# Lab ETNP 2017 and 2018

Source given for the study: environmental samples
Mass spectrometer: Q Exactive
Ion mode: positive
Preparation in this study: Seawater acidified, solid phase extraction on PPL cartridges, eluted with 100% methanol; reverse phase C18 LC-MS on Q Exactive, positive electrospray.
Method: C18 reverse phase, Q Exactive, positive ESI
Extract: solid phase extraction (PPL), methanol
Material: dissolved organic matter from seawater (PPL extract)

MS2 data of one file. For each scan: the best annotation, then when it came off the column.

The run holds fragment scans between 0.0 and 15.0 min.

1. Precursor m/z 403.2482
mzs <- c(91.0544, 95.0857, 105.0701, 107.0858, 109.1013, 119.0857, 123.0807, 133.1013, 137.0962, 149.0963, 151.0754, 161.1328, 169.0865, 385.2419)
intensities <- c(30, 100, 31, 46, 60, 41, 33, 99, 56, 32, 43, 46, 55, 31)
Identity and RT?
Main product ions: 137.0962 C9H13O+, 109.1013 C8H13+, 95.0857 C7H11+. Composition C24H35O5+; not identified further. Eluted at 8.8 min.

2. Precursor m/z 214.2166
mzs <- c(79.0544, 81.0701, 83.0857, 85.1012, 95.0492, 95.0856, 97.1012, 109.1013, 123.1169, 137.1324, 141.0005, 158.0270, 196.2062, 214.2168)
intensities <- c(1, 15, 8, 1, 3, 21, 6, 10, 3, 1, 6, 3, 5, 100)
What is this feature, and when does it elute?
Ion C13H28NO+, likely [M+H]+ of C13H27NO; structure open. Eluted at 8.9 min.
Ranked candidates for C13H27NO [M+H]+: 0.23 2-aminotridec-4-en-1-ol, CCCCCCCCC=CCC(N)CO | 0.13 13-aminotridecan-2-one, CC(=O)CCCCCCCCCCCN | 0.08 11-(oxiran-2-yl)undecan-1-amine, NCCCCCCCCCCCC1CO1 | 0.56 not listed

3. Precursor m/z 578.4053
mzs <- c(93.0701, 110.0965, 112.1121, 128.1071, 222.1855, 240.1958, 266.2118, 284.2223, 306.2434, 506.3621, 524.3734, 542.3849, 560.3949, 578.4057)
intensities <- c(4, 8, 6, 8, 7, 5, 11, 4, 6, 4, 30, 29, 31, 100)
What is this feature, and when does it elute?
Composition C33H56NO7+; not identified further. Eluted at 8.6 min.

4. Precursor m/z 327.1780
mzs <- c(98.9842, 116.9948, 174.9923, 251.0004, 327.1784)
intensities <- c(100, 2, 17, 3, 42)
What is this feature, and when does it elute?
Ion C15H28NaO6+, likely [M+Na]+ of C15H28O6; structure open. This ion alone may not settle the call. Eluted at 9.4 min.

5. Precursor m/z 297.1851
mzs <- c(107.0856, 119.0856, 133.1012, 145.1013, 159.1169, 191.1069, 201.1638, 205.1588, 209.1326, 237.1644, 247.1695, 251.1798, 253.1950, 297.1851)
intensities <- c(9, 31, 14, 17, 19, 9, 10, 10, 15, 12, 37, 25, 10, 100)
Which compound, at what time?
Assigned ions: 247.1695 C16H23O2+, 119.0856 C9H11+. Composition C20H25O2+; not identified further. Eluted at 9.2 min.

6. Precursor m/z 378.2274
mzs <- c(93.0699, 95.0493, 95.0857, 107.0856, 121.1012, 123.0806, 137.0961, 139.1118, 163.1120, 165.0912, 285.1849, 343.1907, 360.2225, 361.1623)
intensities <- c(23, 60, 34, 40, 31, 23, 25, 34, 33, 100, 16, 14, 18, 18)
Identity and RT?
Fragment formulas: 165.0912 C10H13O2+, 107.0856 C8H11+, 95.0857 C7H11+, 95.0493 C6H7O+. Composition C21H32NO5+; not identified further. Eluted at 8.3 min.

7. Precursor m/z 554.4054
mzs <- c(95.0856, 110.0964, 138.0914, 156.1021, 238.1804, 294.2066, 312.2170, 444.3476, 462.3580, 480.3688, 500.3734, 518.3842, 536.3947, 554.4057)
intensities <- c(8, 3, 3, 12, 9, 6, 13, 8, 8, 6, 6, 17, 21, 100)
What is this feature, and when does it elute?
Composition C31H56NO7+; not identified further. Eluted at 8.4 min.

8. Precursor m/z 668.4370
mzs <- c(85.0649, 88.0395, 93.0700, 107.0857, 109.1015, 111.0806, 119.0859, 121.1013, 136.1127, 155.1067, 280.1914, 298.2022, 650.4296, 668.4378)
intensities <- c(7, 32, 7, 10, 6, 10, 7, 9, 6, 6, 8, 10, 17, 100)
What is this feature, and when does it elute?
Assigned ions: 298.2022 C16H28NO4+, 111.0806 C7H11O+, 88.0395 C3H6NO2+. Composition C36H62NO10+; not identified further. Eluted at 8.3 min.

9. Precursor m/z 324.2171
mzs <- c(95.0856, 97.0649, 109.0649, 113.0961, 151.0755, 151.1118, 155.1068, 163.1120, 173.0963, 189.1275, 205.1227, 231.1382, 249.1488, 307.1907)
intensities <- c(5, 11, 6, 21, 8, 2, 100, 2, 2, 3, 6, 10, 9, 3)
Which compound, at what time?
Peaks explained: 155.1068 C9H15O2+, 113.0961 C7H13O+. Composition C18H30NO4+; not identified further. Eluted at 9.2 min.

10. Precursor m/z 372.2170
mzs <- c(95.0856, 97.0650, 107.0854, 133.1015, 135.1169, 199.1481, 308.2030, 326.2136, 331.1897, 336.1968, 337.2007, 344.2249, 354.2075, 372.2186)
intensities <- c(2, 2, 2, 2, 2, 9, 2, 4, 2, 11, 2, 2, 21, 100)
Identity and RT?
Composition C22H30NO4+; not identified further. Eluted at 8.3 min.

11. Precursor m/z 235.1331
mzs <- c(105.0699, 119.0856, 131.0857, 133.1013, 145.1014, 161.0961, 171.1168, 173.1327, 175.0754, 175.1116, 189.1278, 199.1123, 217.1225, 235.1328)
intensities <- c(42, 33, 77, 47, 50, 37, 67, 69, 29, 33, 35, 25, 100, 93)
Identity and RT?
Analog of parthenolide (C=C1C(=O)OC2C1CCC(C)=CCCC1(C)OC21); mass difference -14.0157, -CH2. Ion C14H19O3+, neutral C14H18O3. Reads as one CH2 fewer (demethylated form or lower homolog). The scaffold is a hypothesis. Eluted at 8.4 min.

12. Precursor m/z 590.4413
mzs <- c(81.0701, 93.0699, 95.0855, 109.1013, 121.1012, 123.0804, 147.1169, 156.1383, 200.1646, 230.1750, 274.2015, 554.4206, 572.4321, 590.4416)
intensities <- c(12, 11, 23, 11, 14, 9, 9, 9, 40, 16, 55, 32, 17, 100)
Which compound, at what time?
Main product ions: 554.4206 C35H56NO4+, 274.2015 C14H28NO4+, 200.1646 C11H22NO2+. Composition C35H60NO6+; not identified further. Eluted at 8.5 min.

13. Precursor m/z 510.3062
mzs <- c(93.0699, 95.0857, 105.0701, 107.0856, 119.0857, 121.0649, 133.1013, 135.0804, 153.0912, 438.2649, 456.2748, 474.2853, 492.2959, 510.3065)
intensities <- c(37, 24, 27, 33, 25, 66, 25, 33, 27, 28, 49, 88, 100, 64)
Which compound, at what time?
Composition C27H44NO8+; not identified further. Eluted at 8.7 min.

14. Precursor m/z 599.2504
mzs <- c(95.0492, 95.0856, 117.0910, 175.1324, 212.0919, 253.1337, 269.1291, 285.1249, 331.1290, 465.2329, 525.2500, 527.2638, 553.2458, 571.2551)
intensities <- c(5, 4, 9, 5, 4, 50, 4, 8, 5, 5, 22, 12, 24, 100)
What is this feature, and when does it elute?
Peaks explained: 571.2551 C32H35N4O6+, 553.2458 C32H33N4O5+, 525.2500 C31H33N4O4+, 253.1337 C16H17N2O+, 117.0910 C6H13O2+, 95.0492 C6H7O+. Composition C33H35N4O7+; not identified further. Class: Tetrapyrroles and derivatives. Eluted at 9.1 min.

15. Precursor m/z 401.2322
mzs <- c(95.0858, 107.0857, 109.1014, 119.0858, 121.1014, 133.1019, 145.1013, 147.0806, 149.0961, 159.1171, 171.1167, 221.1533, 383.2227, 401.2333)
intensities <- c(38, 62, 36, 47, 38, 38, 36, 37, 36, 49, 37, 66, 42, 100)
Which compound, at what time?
Composition C24H33O5+; not identified further. Eluted at 8.9 min.

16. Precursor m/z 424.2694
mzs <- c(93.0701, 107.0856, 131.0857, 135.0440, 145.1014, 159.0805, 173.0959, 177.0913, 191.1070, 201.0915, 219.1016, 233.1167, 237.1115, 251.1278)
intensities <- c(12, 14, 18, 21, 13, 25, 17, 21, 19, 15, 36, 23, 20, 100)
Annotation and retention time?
Main product ions: 251.1278 C14H19O4+, 219.1016 C13H15O3+. Ion C23H38NO6+, likely [M+NH4]+ of C23H34O6; structure open. Eluted at 9.6 min.

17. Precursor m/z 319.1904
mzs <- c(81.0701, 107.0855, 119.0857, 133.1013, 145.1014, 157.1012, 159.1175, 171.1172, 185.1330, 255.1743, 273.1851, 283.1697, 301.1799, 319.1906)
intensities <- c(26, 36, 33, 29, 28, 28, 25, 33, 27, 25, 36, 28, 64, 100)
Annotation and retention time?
Peaks explained: 301.1799 C19H25O3+, 273.1851 C18H25O2+, 171.1172 C13H15+, 107.0855 C8H11+. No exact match. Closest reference: parthenolide, C=C1C(=O)OC2C1CCC(C)=CCCC1(C)OC21 ([M+H]+ 249.1485), shifted by +70.0419 (+C4H6O). Ion C19H27O4+, neutral C19H26O4. Treat the relationship as a lead only. Eluted at 8.6 min.

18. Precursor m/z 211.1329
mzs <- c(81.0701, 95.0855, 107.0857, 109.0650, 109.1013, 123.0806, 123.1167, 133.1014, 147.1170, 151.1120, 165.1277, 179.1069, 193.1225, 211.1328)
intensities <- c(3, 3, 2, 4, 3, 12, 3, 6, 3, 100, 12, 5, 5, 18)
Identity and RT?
Composition C12H19O3+; not identified further. Eluted at 8.7 min.

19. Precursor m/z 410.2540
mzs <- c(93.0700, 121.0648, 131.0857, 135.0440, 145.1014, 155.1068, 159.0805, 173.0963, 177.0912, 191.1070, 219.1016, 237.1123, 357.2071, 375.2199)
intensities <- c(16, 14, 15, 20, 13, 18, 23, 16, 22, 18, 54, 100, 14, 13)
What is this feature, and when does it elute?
Ion C22H36NO6+, likely [M+NH4]+ of C22H32O6; structure open. Eluted at 8.3 min.

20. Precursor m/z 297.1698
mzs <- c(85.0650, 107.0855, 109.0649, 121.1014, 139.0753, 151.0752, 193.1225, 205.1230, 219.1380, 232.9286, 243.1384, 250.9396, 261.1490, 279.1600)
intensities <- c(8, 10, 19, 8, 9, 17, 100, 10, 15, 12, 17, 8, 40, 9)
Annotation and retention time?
Main product ions: 261.1490 C16H21O3+, 193.1225 C12H17O2+, 109.0649 C7H9O+. Ion C16H25O5+, likely [M+H]+ of C16H24O5; structure open. Eluted at 8.2 min.

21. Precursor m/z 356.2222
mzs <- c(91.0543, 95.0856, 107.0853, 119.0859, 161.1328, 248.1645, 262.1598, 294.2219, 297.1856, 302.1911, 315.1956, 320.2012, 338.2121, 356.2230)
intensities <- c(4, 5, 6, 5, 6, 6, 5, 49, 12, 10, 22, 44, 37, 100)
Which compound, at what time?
Composition C22H30NO3+; not identified further. Eluted at 9.1 min.

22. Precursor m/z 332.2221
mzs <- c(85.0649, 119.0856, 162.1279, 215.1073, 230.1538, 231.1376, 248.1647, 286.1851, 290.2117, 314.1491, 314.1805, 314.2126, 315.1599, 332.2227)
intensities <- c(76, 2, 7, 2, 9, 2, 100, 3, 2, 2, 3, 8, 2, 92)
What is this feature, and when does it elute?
Composition C20H30NO3+; not identified further. Eluted at 8.5 min.

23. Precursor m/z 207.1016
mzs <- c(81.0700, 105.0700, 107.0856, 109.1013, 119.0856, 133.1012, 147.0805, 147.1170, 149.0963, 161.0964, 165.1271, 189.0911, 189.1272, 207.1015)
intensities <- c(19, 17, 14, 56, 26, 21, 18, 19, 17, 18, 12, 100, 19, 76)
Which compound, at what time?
Ion C12H15O3+, likely [M+H]+ of C12H14O3; structure open. Eluted at 8.6 min.

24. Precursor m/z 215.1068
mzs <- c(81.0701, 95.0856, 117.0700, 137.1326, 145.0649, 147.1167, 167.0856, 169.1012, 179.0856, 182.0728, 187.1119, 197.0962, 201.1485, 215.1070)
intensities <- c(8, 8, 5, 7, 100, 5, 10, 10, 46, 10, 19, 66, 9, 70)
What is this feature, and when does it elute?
Composition C14H15O2+; not identified further. Eluted at 9.4 min.

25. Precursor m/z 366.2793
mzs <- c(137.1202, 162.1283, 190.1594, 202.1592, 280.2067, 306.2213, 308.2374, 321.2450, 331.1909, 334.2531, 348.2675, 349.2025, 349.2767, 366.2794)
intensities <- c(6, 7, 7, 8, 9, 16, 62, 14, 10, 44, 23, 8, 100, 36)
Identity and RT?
Fragment formulas: 334.2531 C24H32N+, 308.2374 C22H30N+, 306.2213 C22H28N+, 280.2067 C20H26N+. Ion C25H36NO+, likely [M+H]+ of C25H35NO; structure open. Eluted at 9.3 min.
Ranked candidates for C25H35NO [M+H]+: 0.13 CC1=C2CC34CCC(C)C2(CC1)C3(C)CC#CCC1CCCC12C[N+]2([O-])C4 (in silico) | 0.87 not listed

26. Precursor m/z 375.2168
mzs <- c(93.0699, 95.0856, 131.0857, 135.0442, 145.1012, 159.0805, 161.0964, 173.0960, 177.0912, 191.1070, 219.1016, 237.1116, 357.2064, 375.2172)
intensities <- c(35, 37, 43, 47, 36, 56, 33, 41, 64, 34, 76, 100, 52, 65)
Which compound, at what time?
Composition C22H31O5+; not identified further. Eluted at 8.3 min.

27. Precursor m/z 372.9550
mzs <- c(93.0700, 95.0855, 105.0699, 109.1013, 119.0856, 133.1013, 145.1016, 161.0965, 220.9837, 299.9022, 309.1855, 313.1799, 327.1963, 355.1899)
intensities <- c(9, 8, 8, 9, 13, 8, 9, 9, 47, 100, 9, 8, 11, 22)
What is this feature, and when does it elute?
Ion C13H15Br2N2O+, likely [M+H]+ of C13H14Br2N2O; structure open. Class: Indoles and derivatives. Eluted at 9.0 min.
